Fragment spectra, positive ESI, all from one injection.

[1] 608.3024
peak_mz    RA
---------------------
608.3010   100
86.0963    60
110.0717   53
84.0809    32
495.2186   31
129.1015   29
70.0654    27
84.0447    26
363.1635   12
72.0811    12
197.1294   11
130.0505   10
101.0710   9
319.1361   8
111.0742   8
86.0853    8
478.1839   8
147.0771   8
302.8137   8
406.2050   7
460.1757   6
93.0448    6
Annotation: Likely formula C25H43N7O9 ([M+Na]+, ion C25H43N7NaO9+). Another ion of the same compound would help confirm this. (p = 0.92). Elutes at 5.2 min. Energy setting: 32.
Fragment ions: 70.0654 C4H8N+ | 72.0811 C4H10N+ | 84.0447 C4H6NO+ | 84.0809 C5H10N+ | 86.0963 C5H12N+ | 93.0448 C5H5N2+ | 101.0710 C4H9N2O+ | 110.0717 C5H8N3+ | 129.1015 C6H13N2O+ | 130.0505 C5H8NO3+ | 147.0771 C5H11N2O3+ | 460.1757 C14H27N7NaO9+ | 608.3010 C25H43N7NaO9+ (precursor)

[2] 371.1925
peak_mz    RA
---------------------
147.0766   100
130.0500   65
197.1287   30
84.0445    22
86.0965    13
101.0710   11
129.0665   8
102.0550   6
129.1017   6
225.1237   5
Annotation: Likely formula C16H26N4O6 ([M+H]+, ion C16H27N4O6+). Class: Carboxylic acids and derivatives. (p = 0.81). Elutes at 5.2 min. Energy setting: 32.
Fragment ions: 84.0445 C4H6NO+ | 86.0965 C5H12N+ | 101.0710 C4H9N2O+ | 102.0550 C4H8NO2+ | 129.0665 C5H9N2O2+ | 129.1017 C6H13N2O+ | 130.0500 C5H8NO3+ | 147.0766 C5H11N2O3+ | 197.1287 C10H17N2O2+ | 225.1237 C11H17N2O3+
Possible structures for C16H26N4O6 [M+H]+ (probability): CC(C)CC(NC(=O)C1CCC(=O)N1)C(=O)NC(CCC(N)=O)C(=O)O (in silico) (7%) | CCC(C)C(NC(=O)C1CCC(=O)N1)C(=O)NC(CCC(N)=O)C(=O)O (in silico) (5%) | something else (88%)

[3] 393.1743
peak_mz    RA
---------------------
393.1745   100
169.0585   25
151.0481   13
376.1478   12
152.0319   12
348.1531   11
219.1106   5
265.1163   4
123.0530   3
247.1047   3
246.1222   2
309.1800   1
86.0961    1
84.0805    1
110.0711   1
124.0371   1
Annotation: Likely formula C16H26N4O6 ([M+Na]+, ion C16H26N4NaO6+). (p = 0.97). Elutes at 5.2 min. Energy setting: 32.
Fragment ions: 123.0530 C4H8N2NaO+ | 151.0481 C5H8N2NaO2+ | 152.0319 C5H7NNaO3+ | 169.0585 C5H10N2NaO3+ | 219.1106 C10H16N2NaO2+ | 246.1222 C11H17N3NaO2+ | 265.1163 C11H18N2NaO4+ | 348.1531 C15H23N3NaO5+ (CH3NO lost) | 376.1478 C16H23N3NaO6+ (NH3 lost) | 393.1745 C16H26N4NaO6+ (precursor)

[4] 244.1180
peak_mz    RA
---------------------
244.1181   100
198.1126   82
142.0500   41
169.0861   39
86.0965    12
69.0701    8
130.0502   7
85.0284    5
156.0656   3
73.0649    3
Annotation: The ion is C11H18NO5+. Class: Carboxylic acids and derivatives. (p = 1.00). Elutes at 5.2 min. Energy setting: 32.
Fragment ions: 69.0701 C5H9+ | 85.0284 C4H5O2+ | 86.0965 C5H12N+ | 130.0502 C5H8NO3+ | 142.0500 C6H8NO3+ | 169.0861 C9H13O3+ (C2H5NO2 lost) | 198.1126 C10H16NO3+ (CH2O2 lost) | 244.1181 C11H18NO5+ (precursor)

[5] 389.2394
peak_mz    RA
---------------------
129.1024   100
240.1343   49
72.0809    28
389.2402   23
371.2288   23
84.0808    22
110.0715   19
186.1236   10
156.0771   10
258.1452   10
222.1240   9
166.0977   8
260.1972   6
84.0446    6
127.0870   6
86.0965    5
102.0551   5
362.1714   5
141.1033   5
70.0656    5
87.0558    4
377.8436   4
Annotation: Likely formula C17H32N4O6 ([M+H]+, ion C17H33N4O6+). (p = 0.95). Elutes at 5.2 min. Energy setting: 32.
Fragment ions: 70.0656 C4H8N+ | 72.0809 C4H10N+ | 84.0446 C4H6NO+ | 84.0808 C5H10N+ | 86.0965 C5H12N+ | 87.0558 C3H7N2O+ | 102.0551 C4H8NO2+ | 110.0715 C5H8N3+ | 127.0870 C6H11N2O+ | 129.1024 C6H13N2O+ | 141.1033 C7H13N2O+ | 156.0771 C6H10N3O2+ | 166.0977 C8H12N3O+ | 186.1236 C8H16N3O2+ | 240.1343 C11H18N3O3+ | 258.1452 C11H20N3O4+ | 260.1972 C12H26N3O3+ | 371.2288 C17H31N4O5+ (H2O lost) | 389.2402 C17H33N4O6+ (precursor)
Possible structures for C17H32N4O6 [M+H]+ (probability): Glu-Lys-Leu, CC(C)CC(NC(=O)C(CCCCN)NC(=O)C(N)CCC(=O)O)C(=O)O (7%) | Glu-Lys-Ile, CCC(C)C(NC(=O)C(CCCCN)NC(=O)C(N)CCC(=O)O)C(=O)O (5%) | something else (88%)

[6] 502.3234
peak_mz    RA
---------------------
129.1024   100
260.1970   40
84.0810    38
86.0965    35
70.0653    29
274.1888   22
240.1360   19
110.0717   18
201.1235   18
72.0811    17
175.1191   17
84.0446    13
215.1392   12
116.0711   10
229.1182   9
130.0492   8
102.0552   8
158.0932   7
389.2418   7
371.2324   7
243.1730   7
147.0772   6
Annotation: Likely formula C23H43N5O7 ([M+H]+, ion C23H44N5O7+). (p = 0.99). Elutes at 5.2 min. Energy setting: 32.
Fragment ions: 70.0653 C4H8N+ | 72.0811 C4H10N+ | 84.0446 C4H6NO+ | 84.0810 C5H10N+ | 86.0965 C5H12N+ | 102.0552 C4H8NO2+ | 110.0717 C5H8N3+ | 116.0711 C5H10NO2+ | 129.1024 C6H13N2O+ | 130.0492 C5H8NO3+ | 147.0772 C5H11N2O3+ | 158.0932 C6H12N3O2+ | 175.1191 C6H15N4O2+ | 201.1235 C9H17N2O3+ | 215.1392 C10H19N2O3+ | 229.1182 C10H17N2O4+ | 240.1360 C13H20O4+• | 260.1970 C12H26N3O3+ | 371.2324 C22H31N2O3+

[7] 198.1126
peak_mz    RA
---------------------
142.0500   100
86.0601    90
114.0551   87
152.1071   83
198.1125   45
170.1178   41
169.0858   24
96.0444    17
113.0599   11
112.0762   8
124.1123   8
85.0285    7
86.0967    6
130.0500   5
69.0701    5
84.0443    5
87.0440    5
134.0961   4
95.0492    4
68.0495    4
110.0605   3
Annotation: The ion is C10H16NO3+. (p = 0.99). Elutes at 5.3 min. Energy setting: 32.
Fragment ions: 69.0701 C5H9+ | 84.0443 C4H6NO+ | 85.0285 C4H5O2+ | 86.0601 C4H8NO+ | 86.0967 C5H12N+ | 87.0440 C4H7O2+ | 96.0444 C5H6NO+ | 112.0762 C6H10NO+ (C4H6O2 lost) | 113.0599 C6H9O2+ (C4H7NO lost) | 114.0551 C5H8NO2+ (C5H8O lost) | 124.1123 C8H14N+ (C2H2O3 lost) | 130.0500 C5H8NO3+ (C5H8 lost) | 142.0500 C6H8NO3+ (C4H8 lost) | 152.1071 C9H14NO+ (CH2O2 lost) | 169.0858 C9H13O3+ (CH3N lost) | 170.1178 C9H16NO2+ (CO lost) | 198.1125 C10H16NO3+ (precursor)

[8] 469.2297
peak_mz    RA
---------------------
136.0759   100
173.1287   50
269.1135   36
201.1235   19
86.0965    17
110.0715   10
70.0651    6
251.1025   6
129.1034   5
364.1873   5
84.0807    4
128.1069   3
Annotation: Likely formula C21H32N4O8 ([M+H]+, ion C21H33N4O8+). (p = 0.99). Elutes at 5.3 min. Energy setting: 32.
Fragment ions: 70.0651 C4H8N+ | 84.0807 C5H10N+ | 86.0965 C5H12N+ | 110.0715 C5H8N3+ | 136.0759 C8H10NO+ | 173.1287 C8H17N2O2+ | 201.1235 C9H17N2O3+ | 251.1025 C12H15N2O4+ | 269.1135 C12H17N2O5+ | 364.1873 C18H26N3O5+

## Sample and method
Organism: Homo sapiens
Instrument: Thermo Q Exactive HF-X Orbitrap
Run details: clinical group: low semen quality; material: seminal plasma; birth outcome: Live birth; seminal quality: LSQ; chromatography: Reversed phase; Acquity UPLC HSS T3 C18 (100 x 2.1mm, 1.8um)
Study: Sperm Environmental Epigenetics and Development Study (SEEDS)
